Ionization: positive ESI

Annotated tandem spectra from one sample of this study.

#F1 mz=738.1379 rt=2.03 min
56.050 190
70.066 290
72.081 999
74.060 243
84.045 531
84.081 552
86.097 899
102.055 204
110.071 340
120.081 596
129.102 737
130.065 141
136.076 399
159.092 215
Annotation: Precursor ion composition C19H36N3O25S+; no structure assigned.
Annotated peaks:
  159.092: C10H11N2+
  136.076: C8H10NO+
  130.065: C9H8N+
  129.102: C6H13N2O+
  120.081: C8H10N+
  110.071: C5H8N3+
  102.055: C4H8NO2+
  86.097: C5H12N+
  84.081: C5H10N+
  84.045: C4H6NO+
  74.060: C3H8NO+
  72.081: C4H10N+
  70.066: C4H8N+
  56.050: C3H6N+

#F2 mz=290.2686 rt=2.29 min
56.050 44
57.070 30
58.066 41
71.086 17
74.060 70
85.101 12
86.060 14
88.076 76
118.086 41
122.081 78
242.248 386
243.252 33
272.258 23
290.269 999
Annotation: Composition C16H36NO3+; not identified further.
Annotated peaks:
  290.269: C16H36NO3+ precursor
  272.258: C16H34NO2+ (loss of H2O)
  242.248: C15H32NO+ (loss of CH4O2)
  122.081: C4H12NO3+
  118.086: C5H12NO2+
  88.076: C4H10NO+
  74.060: C3H8NO+
  71.086: C5H11+
  58.066: C3H8N+
  57.070: C4H9+
  56.050: C3H6N+

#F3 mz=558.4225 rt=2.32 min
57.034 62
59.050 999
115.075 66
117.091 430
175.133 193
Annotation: PPG (9), CC(O)COC(C)COC(C)COC(C)COC(C)COC(C)COC(C)COC(C)COC(C)CO or a close isomer (C27H56O10, [M+NH4]+).
Ranked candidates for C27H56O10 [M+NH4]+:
  0.49 PPG (9), CC(O)COC(C)COC(C)COC(C)COC(C)COC(C)COC(C)COC(C)COC(C)CO
  0.51 not listed
Annotated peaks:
  175.133: C9H19O3+
  117.091: C6H13O2+
  115.075: C6H11O2+
  59.050: C3H7O+
  57.034: C3H5O+

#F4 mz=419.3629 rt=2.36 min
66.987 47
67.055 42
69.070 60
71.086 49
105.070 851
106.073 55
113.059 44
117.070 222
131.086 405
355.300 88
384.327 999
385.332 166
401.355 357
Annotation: Composition C26H47N2O2+; not identified further.
Annotated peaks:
  401.355: C26H45N2O+ (loss of H2O)
  384.327: C26H42NO+ (loss of H2O + NH3)
  355.300: C25H39O+ (loss of CH8N2O)
  131.086: C10H11+
  117.070: C9H9+
  113.059: C6H9O2+
  105.070: C8H9+
  71.086: C5H11+
  69.070: C5H9+
  67.055: C5H7+

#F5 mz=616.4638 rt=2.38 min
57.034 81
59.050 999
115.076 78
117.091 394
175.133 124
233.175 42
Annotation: PPG (10), CC(O)COC(C)COC(C)COC(C)COC(C)COC(C)COC(C)COC(C)COC(C)COC(C)CO or a close isomer (C30H62O11, [M+NH4]+). Class: Organooxygen compounds.
Ranked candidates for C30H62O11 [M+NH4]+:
  0.41 PPG (10), CC(O)COC(C)COC(C)COC(C)COC(C)COC(C)COC(C)COC(C)COC(C)COC(C)CO
  0.06 CC(O)COC(C)COC(C)COC(C)COC(C)COCC(C)OCC(C)OCC(C)OCC(C)OCC(C)O
  0.53 not listed
Annotated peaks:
  233.175: C12H25O4+
  175.133: C9H19O3+
  117.091: C6H13O2+
  115.076: C6H11O2+
  59.050: C3H7O+
  57.034: C3H5O+

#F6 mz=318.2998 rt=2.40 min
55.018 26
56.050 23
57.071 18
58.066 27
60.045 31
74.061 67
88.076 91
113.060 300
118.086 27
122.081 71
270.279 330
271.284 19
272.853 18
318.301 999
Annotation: Composition C18H40NO3+; not identified further.
Ranked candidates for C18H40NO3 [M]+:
  0.15 CCCCCCCCCCCCCC[N+](O)(CCO)CCO (in silico)
  0.05 CCCCCCCCCCCCCC[N+](CO)(CO)CCO (in silico)
  0.80 not listed
Annotated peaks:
  318.301: C18H40NO3+ precursor
  270.279: C17H36NO+ (loss of CH4O2)
  122.081: C4H12NO3+
  118.086: C5H12NO2+
  113.060: C6H9O2+
  88.076: C4H10NO+
  74.061: C3H8NO+
  60.045: C2H6NO+
  58.066: C3H8N+
  57.071: C4H9+
  56.050: C3H6N+
  55.018: C3H3O+

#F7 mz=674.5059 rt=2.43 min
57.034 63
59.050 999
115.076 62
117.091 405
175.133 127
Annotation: PPG (11), CC(O)COC(C)COC(C)COC(C)COC(C)COC(C)COC(C)COC(C)COC(C)COC(C)COC(C)CO or a close isomer (C33H68O12, [M+NH4]+).
Ranked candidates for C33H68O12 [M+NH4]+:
  0.47 PPG (11), CC(O)COC(C)COC(C)COC(C)COC(C)COC(C)COC(C)COC(C)COC(C)COC(C)COC(C)CO
  0.53 not listed
Annotated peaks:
  175.133: C9H19O3+
  117.091: C6H13O2+
  115.076: C6H11O2+
  59.050: C3H7O+
  57.034: C3H5O+

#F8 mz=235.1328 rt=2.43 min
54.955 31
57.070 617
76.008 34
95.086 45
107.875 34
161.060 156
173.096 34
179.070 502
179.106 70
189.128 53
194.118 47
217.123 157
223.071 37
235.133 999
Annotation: Composition C14H19O3+; not identified further.
Annotated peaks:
  235.133: C14H19O3+ precursor
  217.123: C14H17O2+ (loss of H2O)
  189.128: C13H17O+ (loss of CH2O2)
  179.106: C11H15O2+ (loss of C3H4O)
  179.070: C10H11O3+ (loss of C4H8)
  173.096: C12H13O+ (loss of C2H6O2)
  161.060: C10H9O2+ (loss of C4H10O)
  95.086: C7H11+
  57.070: C4H9+

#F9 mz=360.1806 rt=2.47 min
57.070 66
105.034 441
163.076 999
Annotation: Composition C20H26NO5+; not identified further. Class: Benzene and substituted derivatives.
Annotated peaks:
  163.076: C10H11O2+
  105.034: C7H5O+
  57.070: C4H9+

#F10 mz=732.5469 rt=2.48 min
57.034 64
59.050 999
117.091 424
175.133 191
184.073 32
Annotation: PPG (12), CC(O)COC(C)COC(C)COC(C)COC(C)COC(C)COC(C)COC(C)COC(C)COC(C)COC(C)COC(C)CO or a close isomer (C36H74O13, [M+NH4]+).
Ranked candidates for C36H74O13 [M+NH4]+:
  0.47 PPG (12), CC(O)COC(C)COC(C)COC(C)COC(C)COC(C)COC(C)COC(C)COC(C)COC(C)COC(C)COC(C)CO
  0.53 not listed
Annotated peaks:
  175.133: C9H19O3+
  117.091: C6H13O2+
  59.050: C3H7O+
  57.034: C3H5O+

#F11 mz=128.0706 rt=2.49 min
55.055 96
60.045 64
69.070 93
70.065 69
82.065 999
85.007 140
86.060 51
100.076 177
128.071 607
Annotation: Composition C6H10NO2+; not identified further.
Annotated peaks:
  128.071: C6H10NO2+ precursor
  100.076: C5H10NO+ (loss of CO)
  86.060: C4H8NO+ (loss of C2H2O)
  82.065: C5H8N+ (loss of CH2O2)
  70.065: C4H8N+ (loss of C2H2O2)
  69.070: C5H9+ (loss of CHNO2)
  60.045: C2H6NO+ (loss of C4H4O)
  55.055: C4H7+ (loss of C2H3NO2)

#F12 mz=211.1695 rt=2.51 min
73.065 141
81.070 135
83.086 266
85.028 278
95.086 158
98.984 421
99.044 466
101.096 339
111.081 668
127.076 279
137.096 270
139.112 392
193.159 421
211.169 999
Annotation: Composition C13H23O2+; not identified further.
Annotated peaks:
  211.169: C13H23O2+ precursor
  193.159: C13H21O+ (loss of H2O)
  139.112: C9H15O+ (loss of C4H8O)
  137.096: C9H13O+ (loss of C4H10O)
  127.076: C7H11O2+ (loss of C6H12)
  111.081: C7H11O+
  101.096: C6H13O+
  99.044: C5H7O2+
  95.086: C7H11+
  85.028: C4H5O2+
  83.086: C6H11+
  81.070: C6H9+
  73.065: C4H9O+

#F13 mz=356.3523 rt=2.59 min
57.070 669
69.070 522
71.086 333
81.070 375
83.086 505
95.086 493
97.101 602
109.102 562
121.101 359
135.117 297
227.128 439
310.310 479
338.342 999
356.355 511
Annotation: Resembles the [M+H]+ spectrum of FA 22:1 (m/z 339.3258); the precursor differs by +H3N. That gives C22H46NO2+. The link is tentative.
Annotated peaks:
  356.355: C22H46NO2+ precursor
  338.342: C22H44NO+ (loss of H2O)
  135.117: C10H15+
  121.101: C9H13+
  109.102: C8H13+
  97.101: C7H13+
  95.086: C7H11+
  83.086: C6H11+
  81.070: C6H9+
  71.086: C5H11+
  69.070: C5H9+
  57.070: C4H9+

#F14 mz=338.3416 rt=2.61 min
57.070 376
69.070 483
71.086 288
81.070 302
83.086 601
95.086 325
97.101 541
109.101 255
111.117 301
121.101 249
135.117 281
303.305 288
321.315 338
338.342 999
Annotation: Composition C22H44NO+; not identified further. May be an in-source fragment of F13.
Annotated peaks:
  338.342: C22H44NO+ precursor
  321.315: C22H41O+ (loss of NH3)
  303.305: C22H39+ (loss of H2O + NH3)
  135.117: C10H15+
  121.101: C9H13+
  111.117: C8H15+
  109.101: C8H13+
  97.101: C7H13+
  95.086: C7H11+
  83.086: C6H11+
  81.070: C6H9+
  71.086: C5H11+
  69.070: C5H9+
  57.070: C4H9+

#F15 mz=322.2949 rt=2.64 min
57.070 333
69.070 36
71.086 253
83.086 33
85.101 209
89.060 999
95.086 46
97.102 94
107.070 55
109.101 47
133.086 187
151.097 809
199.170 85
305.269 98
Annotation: Likely formula C17H36O4 ([M+NH4]+, ion C17H40NO4+).
Ranked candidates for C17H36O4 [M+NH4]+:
  0.55 2-[2-(2-undecoxyethoxy)ethoxy]ethanol, CCCCCCCCCCCOCCOCCOCCO
  0.45 not listed
Annotated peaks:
  305.269: C17H37O4+ (loss of NH3)
  151.097: C6H15O4+
  109.101: C8H13+
  107.070: C4H11O3+
  97.102: C7H13+
  95.086: C7H11+
  85.101: C6H13+
  71.086: C5H11+
  57.070: C4H9+

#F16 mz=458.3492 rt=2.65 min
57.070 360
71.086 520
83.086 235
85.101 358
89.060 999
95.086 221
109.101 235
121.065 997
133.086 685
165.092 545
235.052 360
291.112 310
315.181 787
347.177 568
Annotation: Composition C25H48NO6+; not identified further.
Annotated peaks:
  315.181: C16H27O6+
  165.092: C10H13O2+
  121.065: C8H9O+
  109.101: C8H13+
  95.086: C7H11+
  85.101: C6H13+
  83.086: C6H11+
  71.086: C5H11+
  57.070: C4H9+

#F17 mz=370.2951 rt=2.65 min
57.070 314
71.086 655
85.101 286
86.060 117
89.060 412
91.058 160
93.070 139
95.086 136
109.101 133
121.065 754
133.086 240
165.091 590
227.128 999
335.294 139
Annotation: Composition C21H40NO4+; not identified further. Class: Phenol ethers.
Annotated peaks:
  227.128: C12H19O4+
  165.091: C10H13O2+
  121.065: C8H9O+
  109.101: C8H13+
  95.086: C7H11+
  93.070: C7H9+
  85.101: C6H13+
  71.086: C5H11+
  57.070: C4H9+

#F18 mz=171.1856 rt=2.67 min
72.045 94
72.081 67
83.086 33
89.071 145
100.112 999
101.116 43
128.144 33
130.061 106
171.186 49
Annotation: Likely formula C10H22N2 ([M+H]+, ion C10H23N2+).
Annotated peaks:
  171.186: C10H23N2+ precursor
  100.112: C6H14N+ (loss of C4H9N)
  72.081: C4H10N+ (loss of C6H13N)

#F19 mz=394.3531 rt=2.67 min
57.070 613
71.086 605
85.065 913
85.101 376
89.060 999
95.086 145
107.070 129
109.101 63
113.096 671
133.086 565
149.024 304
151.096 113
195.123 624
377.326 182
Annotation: Likely formula C21H44O5 ([M+NH4]+, ion C21H48NO5+).
Ranked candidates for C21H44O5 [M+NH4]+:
  0.30 2-[2-[2-(2-tridecoxyethoxy)ethoxy]ethoxy]ethanol, CCCCCCCCCCCCCOCCOCCOCCOCCO
  0.05 2-[2-[2-[2-(11-methyldodecoxy)ethoxy]ethoxy]ethoxy]ethanol, CC(C)CCCCCCCCCCOCCOCCOCCOCCO
  0.65 not listed
Annotated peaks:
  377.326: C21H45O5+ (loss of NH3)
  195.123: C8H19O5+
  151.096: C6H15O4+
  113.096: C7H13O+
  109.101: C8H13+
  107.070: C4H11O3+
  95.086: C7H11+
  85.101: C6H13+
  85.065: C5H9O+
  71.086: C5H11+
  57.070: C4H9+

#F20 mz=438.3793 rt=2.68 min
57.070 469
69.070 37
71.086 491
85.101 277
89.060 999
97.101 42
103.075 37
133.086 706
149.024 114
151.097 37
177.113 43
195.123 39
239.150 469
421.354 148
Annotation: Likely formula C23H48O6 ([M+NH4]+, ion C23H52NO6+).
Ranked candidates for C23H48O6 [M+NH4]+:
  0.30 2-[2-[2-[2-(2-tridecoxyethoxy)ethoxy]ethoxy]ethoxy]ethanol, CCCCCCCCCCCCCOCCOCCOCCOCCOCCO
  0.70 not listed
Annotated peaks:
  421.354: C23H49O6+ (loss of NH3)
  239.150: C10H23O6+
  97.101: C7H13+
  85.101: C6H13+
  71.086: C5H11+
  57.070: C4H9+

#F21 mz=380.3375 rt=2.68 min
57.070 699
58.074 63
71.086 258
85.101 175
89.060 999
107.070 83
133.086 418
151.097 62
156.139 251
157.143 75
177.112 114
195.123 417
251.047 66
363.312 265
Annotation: Composition C20H46NO5+; not identified further.
Annotated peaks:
  363.312: C20H43O5+ (loss of NH3)
  195.123: C8H19O5+
  156.139: C9H18NO+
  151.097: C6H15O4+
  107.070: C4H11O3+
  85.101: C6H13+
  71.086: C5H11+
  57.070: C4H9+

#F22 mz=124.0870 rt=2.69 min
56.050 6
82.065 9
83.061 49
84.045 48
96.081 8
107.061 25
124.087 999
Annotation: Composition C6H10N3+; not identified further.
Annotated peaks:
  124.087: C6H10N3+ precursor
  107.061: C6H7N2+ (loss of NH3)
  83.061: C4H7N2+ (loss of C2H3N)
  82.065: C5H8N+ (loss of CH2N2)
  56.050: C3H6N+ (loss of C3H4N2)

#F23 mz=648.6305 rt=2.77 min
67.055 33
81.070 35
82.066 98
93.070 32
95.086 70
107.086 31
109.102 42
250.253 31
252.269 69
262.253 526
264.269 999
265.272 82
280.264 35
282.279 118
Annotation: Cer 42:2;O2, C42H81NO3, [M+H]+; ceramide by its class-specific fragments. Only the total of carbons and double bonds is known.
Annotated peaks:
  282.279: C18H36NO+
  264.269: C18H34N+
  262.253: C18H32N+
  252.269: C17H34N+
  109.102: C8H13+
  95.086: C7H11+
  82.066: C5H8N+

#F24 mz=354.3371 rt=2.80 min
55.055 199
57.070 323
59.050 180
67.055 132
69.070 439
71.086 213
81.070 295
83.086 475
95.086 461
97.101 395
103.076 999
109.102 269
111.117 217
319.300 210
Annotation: Composition C22H44NO2+; not identified further.
Annotated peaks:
  319.300: C22H39O+ (loss of H2O + NH3)
  111.117: C8H15+
  109.102: C8H13+
  103.076: C5H11O2+
  97.101: C7H13+
  95.086: C7H11+
  83.086: C6H11+
  81.070: C6H9+
  71.086: C5H11+
  69.070: C5H9+
  67.055: C5H7+
  59.050: C3H7O+
  57.070: C4H9+
  55.055: C4H7+

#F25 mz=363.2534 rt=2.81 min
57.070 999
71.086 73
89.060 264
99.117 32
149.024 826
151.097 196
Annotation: Likely formula C22H34O4 ([M+H]+, ion C22H35O4+). Class: Benzene and substituted derivatives.
Ranked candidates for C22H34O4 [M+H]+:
  0.25 Diisoheptyl phthalate, CC(C)CCCCOC(=O)c1ccccc1C(=O)OCCCCC(C)C
  0.10 Diheptyl phthalate, CCCCCCCOC(=O)c1ccccc1C(=O)OCCCCCCC
  0.03 bis(2-ethylpentyl) benzene-1,2-dicarboxylate, CCCC(CC)COC(=O)c1ccccc1C(=O)OCC(CC)CCC
  0.03 bis(2,4-dimethylpentan-3-yl) benzene-1,2-dicarboxylate, CC(C)C(OC(=O)c1ccccc1C(=O)OC(C(C)C)C(C)C)C(C)C
  0.03 bis(3-ethylpentan-3-yl) benzene-1,2-dicarboxylate, CCC(CC)(CC)OC(=O)c1ccccc1C(=O)OC(CC)(CC)CC
  0.56 not listed
Annotated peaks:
  151.097: C6H15O4+
  149.024: C8H5O3+
  71.086: C5H11+
  57.070: C4H9+

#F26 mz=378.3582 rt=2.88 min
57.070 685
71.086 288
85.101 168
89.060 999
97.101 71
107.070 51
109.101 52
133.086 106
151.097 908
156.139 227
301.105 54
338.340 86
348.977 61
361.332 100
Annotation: Composition C21H48NO4+; not identified further. Class: Organooxygen compounds.
Annotated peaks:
  361.332: C21H45O4+ (loss of NH3)
  156.139: C9H18NO+
  151.097: C6H15O4+
  109.101: C8H13+
  107.070: C4H11O3+
  97.101: C7H13+
  85.101: C6H13+
  71.086: C5H11+
  57.070: C4H9+

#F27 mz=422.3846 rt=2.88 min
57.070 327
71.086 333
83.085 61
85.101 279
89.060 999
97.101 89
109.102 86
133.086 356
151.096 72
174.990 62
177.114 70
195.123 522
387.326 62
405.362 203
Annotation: Likely formula C23H48O5 ([M+NH4]+, ion C23H52NO5+). Class: Organooxygen compounds.
Ranked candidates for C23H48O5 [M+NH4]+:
  0.54 2-[2-[2-(2-pentadecoxyethoxy)ethoxy]ethoxy]ethanol, CCCCCCCCCCCCCCCOCCOCCOCCOCCO
  0.46 not listed
Annotated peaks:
  195.123: C8H19O5+
  151.096: C6H15O4+
  109.102: C8H13+
  97.101: C7H13+
  85.101: C6H13+
  83.085: C6H11+
  71.086: C5H11+
  57.070: C4H9+

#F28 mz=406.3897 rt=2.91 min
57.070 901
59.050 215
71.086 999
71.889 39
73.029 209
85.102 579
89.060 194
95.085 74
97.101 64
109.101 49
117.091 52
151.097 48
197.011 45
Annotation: Likely formula C23H48O4 ([M+NH4]+, ion C23H52NO4+).
Ranked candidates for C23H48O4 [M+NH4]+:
  0.48 CCCCCCCCCCCCCCOCC(C)OCC(C)OCC(C)O
  0.04 2-[2-(2-tetradecoxypropoxy)propoxy]propan-1-ol, CCCCCCCCCCCCCCOC(C)COC(C)COC(C)CO
  0.48 not listed
Annotated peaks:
  151.097: C6H15O4+
  117.091: C6H13O2+
  109.101: C8H13+
  97.101: C7H13+
  95.085: C7H11+
  85.102: C6H13+
  73.029: C3H5O2+
  71.086: C5H11+
  59.050: C3H7O+
  57.070: C4H9+

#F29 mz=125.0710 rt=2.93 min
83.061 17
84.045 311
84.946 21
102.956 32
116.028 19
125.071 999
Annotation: Composition C6H9N2O+; not identified further.
Annotated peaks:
  125.071: C6H9N2O+ precursor
  84.045: C4H6NO+ (loss of C2H3N)
  83.061: C4H7N2+ (loss of C2H2O)

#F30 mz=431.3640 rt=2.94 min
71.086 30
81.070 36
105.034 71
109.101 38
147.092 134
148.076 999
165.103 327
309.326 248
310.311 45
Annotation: Likely formula C27H46N2O2 ([M+H]+, ion C27H47N2O2+). Class: Benzene and substituted derivatives.
Annotated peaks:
  310.311: C20H40NO+
  309.326: C20H41N2+
  165.103: C9H13N2O+
  148.076: C9H10NO+
  147.092: C9H11N2+
  105.034: C7H5O+

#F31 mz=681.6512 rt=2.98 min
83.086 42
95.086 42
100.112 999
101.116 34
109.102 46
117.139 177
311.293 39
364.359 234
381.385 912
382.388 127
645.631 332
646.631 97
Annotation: Likely formula C42H84N2O4 ([M+H]+, ion C42H85N2O4+).
Ranked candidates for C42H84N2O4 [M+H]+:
  0.30 CCCCCCC(O)CCCCCCCCCCC(=O)NCCCCCCNC(=O)CCCCCCCCCCC(O)CCCCCC
  0.70 not listed
Annotated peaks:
  645.631: C42H81N2O2+ (loss of 2 H2O)
  381.385: C24H49N2O+
  364.359: C24H46NO+
  117.139: C6H17N2+
  109.102: C8H13+
  100.112: C6H14N+
  95.086: C7H11+
  83.086: C6H11+

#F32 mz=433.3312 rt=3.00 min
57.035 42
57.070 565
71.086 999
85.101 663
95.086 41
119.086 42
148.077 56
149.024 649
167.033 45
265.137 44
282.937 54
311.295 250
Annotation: Composition C27H45O4+; not identified further. Class: Benzene and substituted derivatives.
Annotated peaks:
  311.295: C20H39O2+
  167.033: C8H7O4+
  149.024: C8H5O3+
  119.086: C9H11+
  95.086: C7H11+
  85.101: C6H13+
  71.086: C5H11+
  57.070: C4H9+

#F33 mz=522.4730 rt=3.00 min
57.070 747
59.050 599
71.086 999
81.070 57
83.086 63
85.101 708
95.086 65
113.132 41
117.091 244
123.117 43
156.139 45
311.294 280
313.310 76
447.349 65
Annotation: Likely formula C29H60O6 ([M+NH4]+, ion C29H64NO6+). Class: Organooxygen compounds.
Ranked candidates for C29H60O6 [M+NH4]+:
  0.15 CCCCCCCCCCCCCCOCC(C)OCC(C)OCC(C)OCC(C)OCC(C)O (in silico)
  0.85 not listed
Annotated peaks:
  156.139: C9H18NO+
  123.117: C9H15+
  117.091: C6H13O2+
  113.132: C8H17+
  95.086: C7H11+
  85.101: C6H13+
  83.086: C6H11+
  81.070: C6H9+
  71.086: C5H11+
  59.050: C3H7O+
  57.070: C4H9+
